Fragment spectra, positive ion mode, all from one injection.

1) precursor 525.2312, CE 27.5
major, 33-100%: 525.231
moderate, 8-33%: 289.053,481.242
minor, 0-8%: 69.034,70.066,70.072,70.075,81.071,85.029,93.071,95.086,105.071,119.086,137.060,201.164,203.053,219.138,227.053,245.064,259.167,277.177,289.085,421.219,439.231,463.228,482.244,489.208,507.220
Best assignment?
Ion C24H38NaO11+, likely [M+Na]+ of C24H38O11; structure open.
Fragment ions: 69.034 = C4H5O+; 81.071 = C6H9+; 85.029 = C4H5O2+; 93.071 = C7H9+; 95.086 = C7H11+; 105.071 = C8H9+; 119.086 = C9H11+; 137.060 = C8H9O2+; 201.164 = C15H21+; 203.053 = C6H12NaO6+; 219.138 = C14H19O2+; 227.053 = C8H12NaO6+; 245.064 = C8H14NaO7+; 259.167 = C15H24NaO2+; 277.177 = C15H26NaO3+; 289.053 = C9H14NaO9+; 421.219 = C21H34NaO7+; 439.231 = C21H36NaO8+ loss of C3H2O3; 481.242 = C23H38NaO9+ loss of CO2; 507.220 = C24H36NaO10+ loss of H2O; 525.231 = precursor

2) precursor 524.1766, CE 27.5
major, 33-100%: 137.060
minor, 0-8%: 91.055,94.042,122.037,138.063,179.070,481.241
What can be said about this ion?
Tentative composition C24H30NO12+.
Fragment ions: 137.060 = C8H9O2+

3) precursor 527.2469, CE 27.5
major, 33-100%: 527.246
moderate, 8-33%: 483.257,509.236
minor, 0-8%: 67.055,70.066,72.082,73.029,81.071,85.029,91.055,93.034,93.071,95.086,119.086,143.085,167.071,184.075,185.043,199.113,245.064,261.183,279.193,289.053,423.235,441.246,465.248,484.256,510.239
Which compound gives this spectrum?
Ion C24H40NaO11+, likely [M+Na]+ of C24H40O11; structure open.
Fragment ions: 67.055 = C5H7+; 73.029 = C3H5O2+; 81.071 = C6H9+; 93.034 = C6H5O+; 93.071 = C7H9+; 119.086 = C9H11+; 143.085 = C11H11+; 167.071 = C9H11O3+; 185.043 = C6H10NaO5+; 199.113 = C14H15O+; 245.064 = C8H14NaO7+; 261.183 = C15H26NaO2+; 279.193 = C15H28NaO3+; 289.053 = C9H14NaO9+; 423.235 = C21H36NaO7+; 441.246 = C21H38NaO8+ loss of C3H2O3; 465.248 = C23H38NaO8+ loss of CH2O3; 483.257 = C23H40NaO9+ loss of CO2; 509.236 = C24H38NaO10+ loss of H2O; 527.246 = precursor

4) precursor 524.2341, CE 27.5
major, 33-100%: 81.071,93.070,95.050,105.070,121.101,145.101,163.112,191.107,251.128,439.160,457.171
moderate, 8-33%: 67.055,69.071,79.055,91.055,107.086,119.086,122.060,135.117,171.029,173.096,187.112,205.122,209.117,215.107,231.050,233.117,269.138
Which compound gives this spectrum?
Tentative composition C22H38NO13+.
Fragment ions: 67.055 = C5H7+; 69.071 = C5H9+; 79.055 = C6H7+; 81.071 = C6H9+; 91.055 = C7H7+; 93.070 = C7H9+; 95.050 = C6H7O+; 105.070 = C8H9+; 107.086 = C8H11+; 119.086 = C9H11+; 121.101 = C9H13+; 122.060 = C7H8NO+; 135.117 = C10H15+; 145.101 = C11H13+; 163.112 = C11H15O+; 171.029 = C7H7O5+; 173.096 = C12H13O+; 187.112 = C13H15O+; 191.107 = C12H15O2+; 205.122 = C13H17O2+; 209.117 = C12H17O3+; 215.107 = C14H15O2+; 231.050 = C9H11O7+; 233.117 = C14H17O3+; 251.128 = C14H19O4+; 269.138 = C14H21O5+; 439.160 = C21H27O10+ loss of CH11NO3; 457.171 = C21H29O11+ loss of CH9NO2

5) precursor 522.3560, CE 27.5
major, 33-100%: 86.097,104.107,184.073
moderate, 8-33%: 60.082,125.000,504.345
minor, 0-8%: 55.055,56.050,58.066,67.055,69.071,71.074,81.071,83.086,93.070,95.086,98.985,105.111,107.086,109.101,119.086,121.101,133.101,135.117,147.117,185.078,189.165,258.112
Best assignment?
Level 3: LPC 18:1 | C26H52NO7P | [M+H]+.
Fragment ions: 60.082 = C3H10N+; 86.097 = C5H12N+; 98.985 = H4O4P+; 104.107 = C5H14NO+; 125.000 = C2H6O4P+; 184.073 = C5H15NO4P+; 504.345 = C26H51NO6P+ loss of H2O

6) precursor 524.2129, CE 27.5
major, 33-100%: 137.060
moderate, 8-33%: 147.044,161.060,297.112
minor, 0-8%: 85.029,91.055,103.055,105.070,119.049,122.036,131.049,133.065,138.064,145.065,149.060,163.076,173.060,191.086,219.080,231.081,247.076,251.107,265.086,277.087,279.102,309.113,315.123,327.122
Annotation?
Ion C25H34NO11+, likely [M+NH4]+ of C25H30O11; structure open.
Structure candidates for C25H30O11 [M+NH4]+, most likely first: COc1cc(C2Oc3c(OC4OC(CO)C(O)C(O)C4O)cc(C=CCO)cc3C2CO)ccc1O, p=6%; COc1cc(C2Oc3cc(C=CCO)ccc3OC2CO)ccc1OC1OC(CO)C(O)C(O)C1O (in silico), p=4%; other, p=90%
Fragment ions: 85.029 = C4H5O2+; 91.055 = C7H7+; 103.055 = C8H7+; 119.049 = C8H7O+; 131.049 = C9H7O+; 137.060 = C8H9O2+; 145.065 = C10H9O+; 147.044 = C9H7O2+; 161.060 = C10H9O2+; 163.076 = C10H11O2+; 173.060 = C11H9O2+; 251.107 = C17H15O2+; 297.112 = C18H17O4+; 315.123 = C18H19O5+

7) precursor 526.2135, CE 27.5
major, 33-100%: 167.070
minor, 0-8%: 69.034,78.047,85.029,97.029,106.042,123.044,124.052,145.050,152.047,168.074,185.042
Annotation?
Ion C21H36NO14+, likely [M+NH4]+ of C21H32O14; structure open.
Fragment ions: 85.029 = C4H5O2+; 123.044 = C7H7O2+; 167.070 = C9H11O3+

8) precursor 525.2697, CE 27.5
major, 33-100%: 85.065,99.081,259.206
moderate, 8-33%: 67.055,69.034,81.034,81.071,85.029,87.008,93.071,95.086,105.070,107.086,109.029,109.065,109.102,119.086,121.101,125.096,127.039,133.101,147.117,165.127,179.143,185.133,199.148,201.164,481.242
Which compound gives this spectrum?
The ion is C27H41O10+.
Fragment ions: 67.055 = C5H7+; 69.034 = C4H5O+; 81.034 = C5H5O+; 81.071 = C6H9+; 85.029 = C4H5O2+; 85.065 = C5H9O+; 87.008 = C3H3O3+; 93.071 = C7H9+; 95.086 = C7H11+; 99.081 = C6H11O+; 105.070 = C8H9+; 107.086 = C8H11+; 109.029 = C6H5O2+; 109.065 = C7H9O+; 109.102 = C8H13+; 119.086 = C9H11+; 121.101 = C9H13+; 125.096 = C8H13O+; 127.039 = C6H7O3+; 133.101 = C10H13+; 147.117 = C11H15+; 165.127 = C11H17O+; 179.143 = C12H19O+; 185.133 = C14H17+; 199.148 = C15H19+; 201.164 = C15H21+; 259.206 = C18H27O+

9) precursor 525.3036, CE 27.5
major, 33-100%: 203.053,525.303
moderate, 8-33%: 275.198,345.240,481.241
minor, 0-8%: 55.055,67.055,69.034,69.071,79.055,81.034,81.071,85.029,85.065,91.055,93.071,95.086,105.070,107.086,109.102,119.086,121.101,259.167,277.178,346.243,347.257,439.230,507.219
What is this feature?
Ion C26H46NaO9+, likely [M+Na]+ of C26H46O9; structure open. Class: Prenol lipids.
Fragment ions: 81.071 = C6H9+; 93.071 = C7H9+; 95.086 = C7H11+; 107.086 = C8H11+; 109.102 = C8H13+; 203.053 = C6H12NaO6+; 275.198 = C16H28NaO2+; 277.178 = C15H26NaO3+; 345.240 = C20H34NaO3+; 347.257 = C20H36NaO3+; 481.241 = C23H38NaO9+ loss of C3H8; 525.303 = precursor

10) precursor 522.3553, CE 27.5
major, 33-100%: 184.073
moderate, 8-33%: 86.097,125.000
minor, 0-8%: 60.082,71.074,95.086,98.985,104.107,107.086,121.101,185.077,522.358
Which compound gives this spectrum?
LPC 18:1, C26H52NO7P, [M+H]+; lysophosphatidylcholine by its class-specific fragments.
Fragment ions: 60.082 = C3H10N+; 86.097 = C5H12N+; 98.985 = H4O4P+; 125.000 = C2H6O4P+; 184.073 = C5H15NO4P+; 522.358 = precursor

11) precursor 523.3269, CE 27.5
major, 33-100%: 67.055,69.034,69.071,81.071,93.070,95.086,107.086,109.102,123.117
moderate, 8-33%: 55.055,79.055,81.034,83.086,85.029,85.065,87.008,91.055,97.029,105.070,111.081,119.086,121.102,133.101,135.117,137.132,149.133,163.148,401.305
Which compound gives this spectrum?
The ion is C29H47O8+. Class: Prenol lipids.
Fragment ions: 55.055 = C4H7+; 67.055 = C5H7+; 69.034 = C4H5O+; 69.071 = C5H9+; 79.055 = C6H7+; 81.034 = C5H5O+; 81.071 = C6H9+; 83.086 = C6H11+; 85.029 = C4H5O2+; 85.065 = C5H9O+; 87.008 = C3H3O3+; 91.055 = C7H7+; 93.070 = C7H9+; 95.086 = C7H11+; 97.029 = C5H5O2+; 105.070 = C8H9+; 107.086 = C8H11+; 109.102 = C8H13+; 111.081 = C7H11O+; 119.086 = C9H11+; 121.102 = C9H13+; 123.117 = C9H15+; 133.101 = C10H13+; 135.117 = C10H15+; 137.132 = C10H17+; 149.133 = C11H17+; 163.148 = C12H19+; 401.305 = C26H41O3+

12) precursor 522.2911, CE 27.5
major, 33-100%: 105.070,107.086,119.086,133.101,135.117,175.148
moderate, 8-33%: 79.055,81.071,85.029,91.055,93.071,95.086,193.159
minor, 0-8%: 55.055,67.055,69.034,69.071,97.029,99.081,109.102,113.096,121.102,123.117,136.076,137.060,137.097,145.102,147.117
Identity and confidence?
Ion C24H44NO11+, likely [M+NH4]+ of C24H40O11; structure open.
Fragment ions: 55.055 = C4H7+; 67.055 = C5H7+; 69.034 = C4H5O+; 69.071 = C5H9+; 79.055 = C6H7+; 81.071 = C6H9+; 85.029 = C4H5O2+; 91.055 = C7H7+; 93.071 = C7H9+; 95.086 = C7H11+; 97.029 = C5H5O2+; 99.081 = C6H11O+; 105.070 = C8H9+; 107.086 = C8H11+; 109.102 = C8H13+; 113.096 = C7H13O+; 119.086 = C9H11+; 121.102 = C9H13+; 123.117 = C9H15+; 133.101 = C10H13+; 135.117 = C10H15+; 137.060 = C8H9O2+; 137.097 = C9H13O+; 145.102 = C11H13+; 147.117 = C11H15+; 175.148 = C13H19+; 193.159 = C13H21O+

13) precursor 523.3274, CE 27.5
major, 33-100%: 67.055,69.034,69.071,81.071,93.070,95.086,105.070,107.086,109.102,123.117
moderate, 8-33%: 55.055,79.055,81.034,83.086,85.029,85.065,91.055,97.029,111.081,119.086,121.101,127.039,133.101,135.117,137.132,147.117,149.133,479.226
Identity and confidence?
The ion is C29H47O8+. Class: Prenol lipids.
Fragment ions: 55.055 = C4H7+; 67.055 = C5H7+; 69.034 = C4H5O+; 69.071 = C5H9+; 79.055 = C6H7+; 81.034 = C5H5O+; 81.071 = C6H9+; 83.086 = C6H11+; 85.029 = C4H5O2+; 85.065 = C5H9O+; 91.055 = C7H7+; 93.070 = C7H9+; 95.086 = C7H11+; 97.029 = C5H5O2+; 105.070 = C8H9+; 107.086 = C8H11+; 109.102 = C8H13+; 111.081 = C7H11O+; 119.086 = C9H11+; 121.101 = C9H13+; 123.117 = C9H15+; 127.039 = C6H7O3+; 133.101 = C10H13+; 135.117 = C10H15+; 137.132 = C10H17+; 147.117 = C11H15+; 149.133 = C11H17+

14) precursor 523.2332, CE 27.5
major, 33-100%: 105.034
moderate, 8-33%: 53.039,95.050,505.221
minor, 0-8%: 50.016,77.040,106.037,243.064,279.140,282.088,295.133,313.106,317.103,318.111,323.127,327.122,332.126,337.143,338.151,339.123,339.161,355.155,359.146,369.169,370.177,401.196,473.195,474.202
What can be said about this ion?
Ion C30H35O8+, likely [M+H]+ of C30H34O8; structure open. Class: Tannins.
Fragment ions: 53.039 = C4H5+; 95.050 = C6H7O+; 105.034 = C7H5O+; 401.196 = C23H29O6+

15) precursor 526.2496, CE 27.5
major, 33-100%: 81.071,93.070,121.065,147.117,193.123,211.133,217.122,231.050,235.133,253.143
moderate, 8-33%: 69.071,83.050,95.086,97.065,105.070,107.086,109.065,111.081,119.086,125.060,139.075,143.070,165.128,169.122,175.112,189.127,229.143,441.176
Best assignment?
Ion C22H40NO13+, likely [M+NH4]+ of C22H36O13; structure open.
Fragment ions: 81.071 = C6H9+; 83.050 = C5H7O+; 93.070 = C7H9+; 95.086 = C7H11+; 97.065 = C6H9O+; 105.070 = C8H9+; 107.086 = C8H11+; 109.065 = C7H9O+; 111.081 = C7H11O+; 119.086 = C9H11+; 121.065 = C8H9O+; 125.060 = C7H9O2+; 139.075 = C8H11O2+; 143.070 = C7H11O3+; 147.117 = C11H15+; 165.128 = C11H17O+; 169.122 = C10H17O2+; 175.112 = C12H15O+; 189.127 = C13H17O+; 193.123 = C12H17O2+; 211.133 = C12H19O3+; 217.122 = C14H17O2+; 229.143 = C12H21O4+; 231.050 = C9H11O7+; 235.133 = C14H19O3+; 253.143 = C14H21O4+; 441.176 = C21H29O10+ loss of CH11NO3

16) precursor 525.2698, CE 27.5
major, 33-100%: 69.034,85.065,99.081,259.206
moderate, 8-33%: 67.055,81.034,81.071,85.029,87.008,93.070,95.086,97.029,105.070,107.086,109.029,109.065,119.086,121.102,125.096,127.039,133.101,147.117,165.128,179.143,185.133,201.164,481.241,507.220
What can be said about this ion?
The ion is C27H41O10+.
Fragment ions: 67.055 = C5H7+; 69.034 = C4H5O+; 81.034 = C5H5O+; 81.071 = C6H9+; 85.029 = C4H5O2+; 85.065 = C5H9O+; 87.008 = C3H3O3+; 93.070 = C7H9+; 95.086 = C7H11+; 97.029 = C5H5O2+; 99.081 = C6H11O+; 105.070 = C8H9+; 107.086 = C8H11+; 109.029 = C6H5O2+; 109.065 = C7H9O+; 119.086 = C9H11+; 121.102 = C9H13+; 125.096 = C8H13O+; 127.039 = C6H7O3+; 133.101 = C10H13+; 147.117 = C11H15+; 165.128 = C11H17O+; 179.143 = C12H19O+; 185.133 = C14H17+; 201.164 = C15H21+; 259.206 = C18H27O+

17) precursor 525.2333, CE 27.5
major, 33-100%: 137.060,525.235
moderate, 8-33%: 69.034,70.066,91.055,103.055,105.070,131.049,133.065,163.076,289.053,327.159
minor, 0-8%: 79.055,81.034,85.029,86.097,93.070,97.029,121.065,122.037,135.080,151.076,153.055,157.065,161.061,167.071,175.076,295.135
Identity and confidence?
Ion C26H37O11+, likely [M+H]+ of C26H36O11; structure open.
Structure candidates for C26H36O11 [M+H]+, most likely first: Secoisolariciresinol monoglucoside, COc1cc(CC(CO)C(COC2OC(CO)C(O)C(O)C2O)Cc2ccc(O)c(OC)c2)ccc1O, p=44%; COc1cc(CC(CO)C(CO)Cc2ccc(OC3OC(CO)C(O)C(O)C3O)c(OC)c2)ccc1O, p=9%; COc1cc(CCC(OC2OC(CO)C(O)C(O)C2O)C(O)CCCc2ccc(O)c(O)c2)ccc1O, p=3%; other, p=44%
Fragment ions: 69.034 = C4H5O+; 79.055 = C6H7+; 81.034 = C5H5O+; 85.029 = C4H5O2+; 91.055 = C7H7+; 93.070 = C7H9+; 97.029 = C5H5O2+; 103.055 = C8H7+; 105.070 = C8H9+; 121.065 = C8H9O+; 131.049 = C9H7O+; 133.065 = C9H9O+; 135.080 = C9H11O+; 137.060 = C8H9O2+; 151.076 = C9H11O2+; 153.055 = C8H9O3+; 157.065 = C11H9O+; 161.061 = C10H9O2+; 163.076 = C10H11O2+; 167.071 = C9H11O3+; 175.076 = C11H11O2+; 525.235 = precursor

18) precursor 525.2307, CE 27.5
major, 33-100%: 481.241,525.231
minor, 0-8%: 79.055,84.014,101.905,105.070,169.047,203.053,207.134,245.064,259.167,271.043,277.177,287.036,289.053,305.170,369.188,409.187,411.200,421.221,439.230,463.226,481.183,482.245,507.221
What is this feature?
Ion C24H38NaO11+, likely [M+Na]+ of C24H38O11; structure open.
Fragment ions: 245.064 = C8H14NaO7+; 259.167 = C15H24NaO2+; 277.177 = C15H26NaO3+; 289.053 = C9H14NaO9+; 411.200 = C19H32NaO8+; 421.221 = C21H34NaO7+; 439.230 = C21H36NaO8+ loss of C3H2O3; 481.241 = C23H38NaO9+ loss of CO2; 507.221 = C24H36NaO10+ loss of H2O; 525.231 = precursor

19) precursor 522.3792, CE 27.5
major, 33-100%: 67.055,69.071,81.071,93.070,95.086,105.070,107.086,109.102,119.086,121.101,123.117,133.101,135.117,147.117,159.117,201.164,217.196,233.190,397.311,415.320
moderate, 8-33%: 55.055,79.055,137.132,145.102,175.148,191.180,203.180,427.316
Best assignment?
Ion C30H52NO6+, likely [M+NH4]+ of C30H48O6; structure open.
Fragment ions: 55.055 = C4H7+; 67.055 = C5H7+; 69.071 = C5H9+; 79.055 = C6H7+; 81.071 = C6H9+; 93.070 = C7H9+; 95.086 = C7H11+; 105.070 = C8H9+; 107.086 = C8H11+; 109.102 = C8H13+; 119.086 = C9H11+; 121.101 = C9H13+; 123.117 = C9H15+; 133.101 = C10H13+; 135.117 = C10H15+; 137.132 = C10H17+; 145.102 = C11H13+; 147.117 = C11H15+; 159.117 = C12H15+; 175.148 = C13H19+; 191.180 = C14H23+; 201.164 = C15H21+; 203.180 = C15H23+; 217.196 = C16H25+; 233.190 = C16H25O+; 397.311 = C27H41O2+

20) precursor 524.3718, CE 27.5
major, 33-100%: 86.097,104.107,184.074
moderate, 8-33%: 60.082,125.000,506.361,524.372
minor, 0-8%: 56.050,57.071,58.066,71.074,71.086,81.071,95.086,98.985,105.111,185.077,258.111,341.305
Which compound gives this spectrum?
[M+H]+ of LPC 18:0, C26H54NO7P (rule-based lipid annotation).
Fragment ions: 60.082 = C3H10N+; 86.097 = C5H12N+; 98.985 = H4O4P+; 104.107 = C5H14NO+; 125.000 = C2H6O4P+; 184.074 = C5H15NO4P+; 506.361 = C26H53NO6P+ loss of H2O; 524.372 = precursor

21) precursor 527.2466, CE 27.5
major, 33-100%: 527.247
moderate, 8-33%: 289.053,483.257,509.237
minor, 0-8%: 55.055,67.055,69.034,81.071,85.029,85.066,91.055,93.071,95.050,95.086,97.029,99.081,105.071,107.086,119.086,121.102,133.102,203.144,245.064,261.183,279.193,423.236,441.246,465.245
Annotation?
The ion is C24H40NaO11+.
Fragment ions: 55.055 = C4H7+; 67.055 = C5H7+; 69.034 = C4H5O+; 81.071 = C6H9+; 85.029 = C4H5O2+; 85.066 = C5H9O+; 91.055 = C7H7+; 93.071 = C7H9+; 95.050 = C6H7O+; 95.086 = C7H11+; 97.029 = C5H5O2+; 99.081 = C6H11O+; 105.071 = C8H9+; 107.086 = C8H11+; 119.086 = C9H11+; 121.102 = C9H13+; 133.102 = C10H13+; 203.144 = C14H19O+; 245.064 = C8H14NaO7+; 261.183 = C15H26NaO2+; 279.193 = C15H28NaO3+; 289.053 = C9H14NaO9+; 423.236 = C21H36NaO7+; 441.246 = C21H38NaO8+ loss of C3H2O3; 483.257 = C23H40NaO9+ loss of CO2; 509.237 = C24H38NaO10+ loss of H2O; 527.247 = precursor

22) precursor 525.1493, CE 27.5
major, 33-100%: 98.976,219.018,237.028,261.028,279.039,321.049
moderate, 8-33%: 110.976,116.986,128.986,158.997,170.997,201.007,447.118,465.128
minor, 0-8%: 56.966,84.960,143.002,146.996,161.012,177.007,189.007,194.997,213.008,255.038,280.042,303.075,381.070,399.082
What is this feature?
Unassigned.

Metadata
Study organism: Platycodon grandiflorus
Acquired on: Q Exactive
Study: Reference metabolome of Platycodon grandiflorus, several tissues, redundant spectra removed
